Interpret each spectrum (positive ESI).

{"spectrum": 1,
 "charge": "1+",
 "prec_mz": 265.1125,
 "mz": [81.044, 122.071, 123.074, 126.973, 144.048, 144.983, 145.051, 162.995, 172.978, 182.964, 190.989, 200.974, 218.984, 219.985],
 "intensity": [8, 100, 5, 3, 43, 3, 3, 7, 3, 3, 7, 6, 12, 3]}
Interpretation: The ion is C12H17N4OS+. Likely class: Diazines. RT 0.2 min.
Peaks: 144.048 C6H10NOS+ (loss of C6H7N3); 122.071 C6H8N3+ (loss of C6H9NOS); 81.044 C4H5N2+ (loss of C8H12N2OS)

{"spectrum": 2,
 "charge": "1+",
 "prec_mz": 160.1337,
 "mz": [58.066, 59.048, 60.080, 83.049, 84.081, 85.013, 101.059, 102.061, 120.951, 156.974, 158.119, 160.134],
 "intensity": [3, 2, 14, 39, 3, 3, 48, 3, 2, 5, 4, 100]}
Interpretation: The ion is C8H18NO2+. RT 0.3 min.
Peaks: 160.134 C8H18NO2+ (precursor); 101.059 C5H9O2+ (loss of C3H9N); 84.081 C5H10N+ (loss of C3H8O2); 83.049 C5H7O+ (loss of C3H11NO); 59.048 C3H7O+ (loss of C5H11NO); 58.066 C3H8N+ (loss of C5H10O2)

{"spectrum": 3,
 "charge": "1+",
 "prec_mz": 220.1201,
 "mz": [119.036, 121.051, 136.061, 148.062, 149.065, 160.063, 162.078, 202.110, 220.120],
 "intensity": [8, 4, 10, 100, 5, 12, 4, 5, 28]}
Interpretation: The ion is C10H14N5O+. Likely class: Imidazopyrimidines. RT 0.3 min.
Peaks: 220.120 C10H14N5O+ (precursor); 202.110 C10H12N5+ (loss of H2O); 160.063 C7H6N5+ (loss of C3H8O); 148.062 C6H6N5+ (loss of C4H8O); 136.061 C5H6N5+ (loss of C5H8O); 119.036 C5H3N4+ (loss of C5H11NO)

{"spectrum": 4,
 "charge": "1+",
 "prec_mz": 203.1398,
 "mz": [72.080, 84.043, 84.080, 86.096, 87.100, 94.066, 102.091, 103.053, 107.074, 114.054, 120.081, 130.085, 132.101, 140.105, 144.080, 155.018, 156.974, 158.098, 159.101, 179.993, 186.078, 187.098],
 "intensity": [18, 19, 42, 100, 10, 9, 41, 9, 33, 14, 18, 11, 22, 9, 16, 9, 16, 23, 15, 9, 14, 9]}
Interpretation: The ion is C9H19N2O3+. RT 0.4 min.
Peaks: 159.101 C8H15O3+ (loss of CH4N2); 130.085 C6H12NO2+ (loss of C3H7NO); 120.081 C8H10N+ (loss of CH9NO3); 114.054 C5H8NO2+ (loss of C4H11NO); 107.074 C7H9N+•; 102.091 C5H12NO+ (loss of C4H7NO2); 94.066 C6H8N+ (loss of C3H11NO3); 86.096 C5H12N+ (loss of C4H7NO3); 84.080 C5H10N+ (loss of C4H9NO3); 72.080 C4H10N+ (loss of C5H9NO3)

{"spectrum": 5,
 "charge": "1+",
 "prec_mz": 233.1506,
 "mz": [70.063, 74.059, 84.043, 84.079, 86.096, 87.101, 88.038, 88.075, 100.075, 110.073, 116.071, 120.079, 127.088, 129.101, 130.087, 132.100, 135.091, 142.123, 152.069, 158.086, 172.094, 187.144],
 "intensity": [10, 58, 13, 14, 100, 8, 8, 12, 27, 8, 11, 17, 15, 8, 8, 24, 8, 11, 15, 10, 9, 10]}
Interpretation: Ion C10H21N2O4+, likely [M+H]+ of C10H20N2O4; structure open. Likely class: Carboxylic acids and derivatives. RT 0.4 min.
Peaks: 187.144 C9H19N2O2+ (loss of CH2O2); 142.123 C8H16NO+ (loss of C2H5NO3); 135.091 C8H11N2+ (loss of C2H10O4); 129.101 C6H13N2O+ (loss of C4H8O3); 116.071 C5H10NO2+ (loss of C5H11NO2); 100.075 C5H10NO+ (loss of C5H11NO3); 88.075 C4H10NO+ (loss of C6H11NO3); 86.096 C5H12N+ (loss of C5H9NO4); 74.059 C3H8NO+ (loss of C7H13NO3)

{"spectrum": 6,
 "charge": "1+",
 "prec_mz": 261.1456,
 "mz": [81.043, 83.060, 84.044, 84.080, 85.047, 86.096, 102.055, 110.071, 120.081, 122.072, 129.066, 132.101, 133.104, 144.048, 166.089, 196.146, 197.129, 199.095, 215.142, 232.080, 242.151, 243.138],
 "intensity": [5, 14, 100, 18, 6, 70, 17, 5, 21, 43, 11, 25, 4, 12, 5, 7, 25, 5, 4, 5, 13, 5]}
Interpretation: Ion C11H21N2O5+, likely [M+H]+ of C11H20N2O5; structure open. RT 0.5 min.
Possible structures for C11H20N2O5 [M+H]+ (probability): Glu-Leu, CC(C)CC(NC(=O)C(N)CCC(=O)O)C(=O)O (0.50); glutamylisoleucine, CCC(C)C(NC(=O)C(N)CCC(=O)O)C(=O)O (0.04); none of these (0.46)
Peaks: 197.129 C10H17N2O2+ (loss of CH2O2 + H2O); 132.101 C6H14NO2+ (loss of C5H7NO3); 129.066 C5H9N2O2+ (loss of C6H12O3); 122.072 C8H10O+•; 120.081 C8H10N+ (loss of C3H11NO5); 102.055 C4H8NO2+ (loss of C7H13NO3); 86.096 C5H12N+ (loss of C6H9NO5); 84.044 C4H6NO+ (loss of C7H15NO4); 83.060 C4H7N2+ (loss of C7H14O5)

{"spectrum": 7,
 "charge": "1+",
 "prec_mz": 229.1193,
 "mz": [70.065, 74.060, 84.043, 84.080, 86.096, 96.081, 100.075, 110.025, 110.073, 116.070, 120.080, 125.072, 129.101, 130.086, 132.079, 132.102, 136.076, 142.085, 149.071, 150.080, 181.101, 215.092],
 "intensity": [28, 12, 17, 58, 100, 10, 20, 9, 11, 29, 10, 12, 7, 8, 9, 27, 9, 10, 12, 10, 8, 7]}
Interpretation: Tentative composition C10H17N2O4+. RT 0.5 min.
Peaks: 149.071 C8H9N2O+ (loss of C2H8O3); 142.085 C7H12NO2+ (loss of C3H5NO2); 136.076 C8H10NO+ (loss of C2H7NO3); 132.102 C6H14NO2+ (loss of C4H3NO2); 130.086 C6H12NO2+ (loss of C4H5NO2); 129.101 C6H13N2O+ (loss of C4H4O3); 125.072 C6H9N2O+ (loss of C4H8O3); 120.080 C8H10N+ (loss of C2H7NO4); 116.070 C5H10NO2+ (loss of C5H7NO2); 100.075 C5H10NO+ (loss of C5H7NO3); 96.081 C6H10N+ (loss of C4H7NO4); 86.096 C5H12N+ (loss of C5H5NO4); 84.080 C5H10N+ (loss of C5H7NO4); 74.060 C3H8NO+ (loss of C7H9NO3); 70.065 C4H8N+ (loss of C6H9NO4)

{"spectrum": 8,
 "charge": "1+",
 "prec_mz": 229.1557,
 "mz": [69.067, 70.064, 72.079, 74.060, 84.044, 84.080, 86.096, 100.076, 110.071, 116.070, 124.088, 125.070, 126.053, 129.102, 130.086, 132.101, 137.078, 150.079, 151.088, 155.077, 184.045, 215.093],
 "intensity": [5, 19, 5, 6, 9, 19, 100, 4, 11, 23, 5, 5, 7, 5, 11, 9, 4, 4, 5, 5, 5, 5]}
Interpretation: The ion is C11H21N2O3+. Likely class: Carboxylic acids and derivatives. RT 0.6 min.
Peaks: 132.101 C6H14NO2+ (loss of C5H7NO); 130.086 C6H12NO2+ (loss of C5H9NO); 129.102 C6H13N2O+ (loss of C5H8O2); 125.070 C6H9N2O+ (loss of C5H12O2); 116.070 C5H10NO2+ (loss of C6H11NO); 100.076 C5H10NO+ (loss of C6H11NO2); 86.096 C5H12N+ (loss of C6H9NO3); 84.080 C5H10N+ (loss of C6H11NO3); 84.044 C4H6NO+ (loss of C7H15NO2); 74.060 C3H8NO+ (loss of C8H13NO2)

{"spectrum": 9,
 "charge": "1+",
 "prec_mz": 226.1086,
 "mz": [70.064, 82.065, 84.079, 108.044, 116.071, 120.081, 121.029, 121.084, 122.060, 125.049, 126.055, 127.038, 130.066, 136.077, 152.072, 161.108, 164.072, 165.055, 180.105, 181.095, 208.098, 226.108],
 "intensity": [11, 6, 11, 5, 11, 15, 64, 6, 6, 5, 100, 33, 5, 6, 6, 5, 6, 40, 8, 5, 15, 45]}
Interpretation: Ion C11H16NO4+, likely [M+H]+ of C11H15NO4; structure open. RT 0.6 min.
Peaks: 226.108 C11H16NO4+ (precursor); 208.098 C11H14NO3+ (loss of H2O); 165.055 C9H9O3+ (loss of C2H7NO); 152.072 C8H10NO2+ (loss of C3H6O2); 130.066 C9H8N+ (loss of C2H8O4); 127.038 C6H7O3+ (loss of C5H9NO); 126.055 C6H8NO2+ (loss of C5H8O2); 122.060 C7H8NO+ (loss of C4H8O3); 121.029 C7H5O2+ (loss of C4H11NO2); 120.081 C8H10N+ (loss of C3H6O4); 116.071 C5H10NO2+ (loss of C6H6O2); 108.044 C6H6NO+ (loss of C5H10O3); 82.065 C5H8N+ (loss of C6H8O4); 70.064 C4H8N+ (loss of C7H8O4)

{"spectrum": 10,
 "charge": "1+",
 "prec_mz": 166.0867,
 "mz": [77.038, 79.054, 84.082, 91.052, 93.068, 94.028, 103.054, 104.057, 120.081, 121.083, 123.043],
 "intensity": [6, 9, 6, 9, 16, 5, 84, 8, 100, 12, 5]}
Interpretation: [M+H]+ of Phenylalanine (C9H11NO2); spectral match. NC(Cc1ccccc1)C(=O)O. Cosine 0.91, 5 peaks. RT 0.9 min.
Peaks: 120.081 C8H10N+ phenylalanine immonium; 103.054 C8H7+ (loss of CH5NO2); 79.054 C6H7+ (loss of C3H5NO2)

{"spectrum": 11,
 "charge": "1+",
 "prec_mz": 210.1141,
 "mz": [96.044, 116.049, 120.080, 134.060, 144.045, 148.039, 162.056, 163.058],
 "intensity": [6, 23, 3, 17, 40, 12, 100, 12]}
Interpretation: The ion is C11H16NO3+. RT 1.3 min.
Peaks: 162.056 C9H8NO2+ (loss of C2H8O); 148.039 C8H6NO2+ (loss of C3H10O); 144.045 C9H6NO+ (loss of C2H10O2); 134.060 C8H8NO+ (loss of C3H8O2); 116.049 C8H6N+ (loss of C3H10O3); 96.044 C5H6NO+ (loss of C6H10O2)

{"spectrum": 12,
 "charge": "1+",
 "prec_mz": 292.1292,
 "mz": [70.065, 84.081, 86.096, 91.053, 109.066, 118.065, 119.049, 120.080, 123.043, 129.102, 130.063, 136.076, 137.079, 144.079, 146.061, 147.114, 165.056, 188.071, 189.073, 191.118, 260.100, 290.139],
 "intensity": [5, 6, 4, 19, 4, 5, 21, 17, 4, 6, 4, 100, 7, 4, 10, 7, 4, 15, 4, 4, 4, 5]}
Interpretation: The ion is C14H18N3O4+. Likely class: Carboxylic acids and derivatives. RT 1.4 min.
Peaks: 188.071 C11H10NO2+ (loss of C3H8N2O2); 146.061 C9H8NO+ (loss of C5H10N2O3); 136.076 C8H10NO+ (loss of C6H8N2O3); 129.102 C6H13N2O+ (loss of C8H5NO3); 123.043 C7H7O2+ (loss of C7H11N3O2); 120.080 C8H10N+ (loss of C6H8N2O4); 119.049 C8H7O+ (loss of C6H11N3O3); 118.065 C8H8N+ (loss of C6H10N2O4); 91.053 C7H7+; 86.096 C5H12N+; 84.081 C5H10N+; 70.065 C4H8N+

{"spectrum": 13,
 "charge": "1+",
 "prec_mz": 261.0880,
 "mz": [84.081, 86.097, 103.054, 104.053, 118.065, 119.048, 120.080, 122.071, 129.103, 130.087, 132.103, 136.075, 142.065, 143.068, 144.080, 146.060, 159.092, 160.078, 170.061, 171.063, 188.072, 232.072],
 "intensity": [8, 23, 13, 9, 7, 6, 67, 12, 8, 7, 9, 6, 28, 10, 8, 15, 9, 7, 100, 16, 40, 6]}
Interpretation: Tentative composition C13H13N2O4+. RT 1.4 min.
Possible structures for C13H12N2O4 [M+H]+ (probability): O=CC(=O)NC(Cc1c[nH]c2ccccc12)C(=O)O (in silico) (0.17); none of these (0.83)
Peaks: 188.072 C11H10NO2+ (loss of C2H3NO2); 170.061 C11H8NO+ (loss of C2H5NO3); 159.092 C10H11N2+ (loss of C3H2O4); 146.060 C9H8NO+ (loss of C4H5NO3); 142.065 C10H8N+ (loss of C3H5NO4); 136.075 C8H10NO+ (loss of C5H3NO3); 120.080 C8H10N+ (loss of C5H3NO4); 119.048 C8H7O+ (loss of C5H6N2O3); 118.065 C8H8N+ (loss of C5H5NO4); 103.054 C8H7+ (loss of C5H6N2O4)

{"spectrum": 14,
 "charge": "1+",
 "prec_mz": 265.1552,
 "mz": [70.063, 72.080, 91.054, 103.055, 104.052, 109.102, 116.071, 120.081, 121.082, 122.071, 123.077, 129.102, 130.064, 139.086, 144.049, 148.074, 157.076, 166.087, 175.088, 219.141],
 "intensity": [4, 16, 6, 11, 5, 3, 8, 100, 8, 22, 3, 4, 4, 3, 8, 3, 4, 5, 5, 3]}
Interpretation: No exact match. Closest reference: Tyrosyl-Valine, CC(C)C(NC(=O)C(N)Cc1ccc(O)cc1)C(=O)O ([M+H]+ 281.1496), shifted by -15.9949 (-O). So [M+H]+ of C14H20N2O3. The scaffold is a hypothesis. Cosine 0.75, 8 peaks. RT 2.0 min.
Peaks: 166.087 C9H12NO2+ (loss of C5H9NO); 120.081 C8H10N+ (loss of C6H11NO3); 116.071 C5H10NO2+ (loss of C9H11NO); 103.055 C8H7+ (loss of C6H14N2O3); 91.054 C7H7+ (loss of C7H14N2O3); 72.080 C4H10N+ (loss of C10H11NO3)

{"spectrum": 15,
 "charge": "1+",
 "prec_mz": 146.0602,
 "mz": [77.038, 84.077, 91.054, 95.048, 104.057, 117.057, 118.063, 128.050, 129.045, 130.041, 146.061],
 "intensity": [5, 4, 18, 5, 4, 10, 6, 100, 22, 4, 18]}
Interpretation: The ion is C9H8NO+. Likely class: Isoquinolines and derivatives. May be an in-source fragment. RT 2.4 min.
Peaks: 146.061 C9H8NO+ (precursor); 128.050 C9H6N+ (loss of H2O); 117.057 C8H7N+•; 91.054 C7H7+ (loss of C2HNO); 77.038 C6H5+ (loss of C3H3NO)

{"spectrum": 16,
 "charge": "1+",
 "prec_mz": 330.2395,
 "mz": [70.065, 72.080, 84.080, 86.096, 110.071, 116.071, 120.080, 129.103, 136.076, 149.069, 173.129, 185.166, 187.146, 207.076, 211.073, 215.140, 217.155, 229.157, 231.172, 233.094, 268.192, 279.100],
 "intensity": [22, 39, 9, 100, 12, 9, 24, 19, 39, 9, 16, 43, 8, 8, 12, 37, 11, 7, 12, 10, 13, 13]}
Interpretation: Ion C16H32N3O4+, likely [M+H]+ of C16H31N3O4; structure open. RT 2.6 min.
Peaks: 268.192 C15H26NO3+ (loss of CH6N2O); 231.172 C14H21N3+•; 217.155 C10H21N2O3+ (loss of C6H11NO); 215.140 C10H19N2O3+ (loss of C6H13NO); 185.166 C10H21N2O+ (loss of C6H11NO3); 173.129 C8H17N2O2+ (loss of C8H15NO2); 136.076 C8H10NO+ (loss of C8H22N2O3); 129.103 C6H13N2O+; 120.080 C8H10N+; 116.071 C5H10NO2+; 110.071 C5H8N3+; 86.096 C5H12N+; 72.080 C4H10N+; 70.065 C4H8N+

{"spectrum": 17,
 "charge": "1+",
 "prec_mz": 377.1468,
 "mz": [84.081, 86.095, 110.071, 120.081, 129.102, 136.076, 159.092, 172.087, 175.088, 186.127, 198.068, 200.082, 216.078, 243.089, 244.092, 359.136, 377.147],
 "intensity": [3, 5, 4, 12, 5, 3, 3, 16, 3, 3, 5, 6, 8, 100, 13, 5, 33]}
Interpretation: C17H20N4O6, seen as [M+H]+; assigned to Riboflavin, Cc1cc2nc3c(=O)[nH]c(=O)nc-3n(CC(O)C(O)C(O)CO)c2cc1C. RT 2.6 min.
Possible structures for C17H20N4O6 [M+H]+ (probability): Riboflavin, Cc1cc2nc3c(=O)[nH]c(=O)nc-3n(CC(O)C(O)C(O)CO)c2cc1C (0.91); none of these (0.09)
Peaks: 377.147 C17H21N4O6+ (precursor); 359.136 C17H19N4O5+ (loss of H2O); 243.089 C12H11N4O2+ (loss of C5H10O4); 216.078 C11H10N3O2+ (loss of C6H11NO4); 200.082 C11H10N3O+ (loss of C6H11NO5); 172.087 C10H10N3+; 129.102 C6H13N2O+; 120.081 C8H10N+

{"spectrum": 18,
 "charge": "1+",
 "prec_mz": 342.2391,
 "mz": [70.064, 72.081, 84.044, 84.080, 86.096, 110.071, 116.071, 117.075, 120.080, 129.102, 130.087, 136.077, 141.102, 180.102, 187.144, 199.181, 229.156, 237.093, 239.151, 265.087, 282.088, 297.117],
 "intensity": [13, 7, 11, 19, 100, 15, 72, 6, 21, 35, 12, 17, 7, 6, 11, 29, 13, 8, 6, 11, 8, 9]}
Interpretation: Ion C17H32N3O4+, likely [M+H]+ of C17H31N3O4; structure open. RT 2.6 min.
Peaks: 229.156 C11H21N2O3+ (loss of C6H11NO); 199.181 C11H23N2O+ (loss of C6H9NO3); 187.144 C9H19N2O2+ (loss of C8H13NO2); 180.102 C10H14NO2+ (loss of C7H18N2O2); 141.102 C7H13N2O+; 136.077 C8H10NO+; 130.087 C6H12NO2+; 129.102 C6H13N2O+; 120.080 C8H10N+; 116.071 C5H10NO2+; 110.071 C5H8N3+; 86.096 C5H12N+; 84.080 C5H10N+; 84.044 C4H6NO+; 72.081 C4H10N+; 70.064 C4H8N+

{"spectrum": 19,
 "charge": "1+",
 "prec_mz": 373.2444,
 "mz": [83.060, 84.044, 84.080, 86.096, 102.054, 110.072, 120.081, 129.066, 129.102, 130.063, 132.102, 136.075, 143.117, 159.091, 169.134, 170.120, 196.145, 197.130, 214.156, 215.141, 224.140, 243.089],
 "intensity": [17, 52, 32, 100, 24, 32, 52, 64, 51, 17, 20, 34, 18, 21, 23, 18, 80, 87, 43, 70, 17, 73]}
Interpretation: Ion C17H33N4O5+, likely [M+H]+ of C17H32N4O5; structure open. RT 2.7 min.
Peaks: 224.140 C11H18N3O2+ (loss of C6H15NO3); 214.156 C10H20N3O2+ (loss of C7H13NO3); 197.130 C10H17N2O2+ (loss of C7H16N2O3); 196.145 C10H18N3O+ (loss of C7H15NO4); 169.134 C9H17N2O+; 159.091 C10H11N2+; 143.117 C7H15N2O+; 136.075 C8H10NO+; 132.102 C6H14NO2+; 129.102 C6H13N2O+; 129.066 C5H9N2O2+; 120.081 C8H10N+; 110.072 C5H8N3+; 86.096 C5H12N+; 84.080 C5H10N+; 84.044 C4H6NO+; 83.060 C4H7N2+

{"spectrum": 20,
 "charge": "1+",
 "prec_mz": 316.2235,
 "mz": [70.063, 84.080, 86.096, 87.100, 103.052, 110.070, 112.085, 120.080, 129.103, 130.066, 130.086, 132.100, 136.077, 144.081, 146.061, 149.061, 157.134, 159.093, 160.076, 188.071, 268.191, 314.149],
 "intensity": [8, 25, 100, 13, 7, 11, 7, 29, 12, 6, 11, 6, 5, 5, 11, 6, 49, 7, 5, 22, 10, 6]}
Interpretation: Ion C15H30N3O4+, likely [M+H]+ of C15H29N3O4; structure open. RT 2.8 min.
Peaks: 160.076 C10H10NO+ (loss of C5H20N2O3); 157.134 C8H17N2O+ (loss of C7H13NO3); 144.081 C10H10N+ (loss of C5H20N2O4); 130.086 C6H12NO2+ (loss of C9H18N2O2); 130.066 C9H8N+ (loss of C6H22N2O4); 129.103 C6H13N2O+ (loss of C9H17NO3); 120.080 C8H10N+ (loss of C7H20N2O4); 110.070 C5H8N3+; 86.096 C5H12N+; 84.080 C5H10N+

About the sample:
Species: Homo sapiens
Instrument: maXis
Sample: method: positive polarity, maXis Q-TOF; material: homogenized human fecal material
Data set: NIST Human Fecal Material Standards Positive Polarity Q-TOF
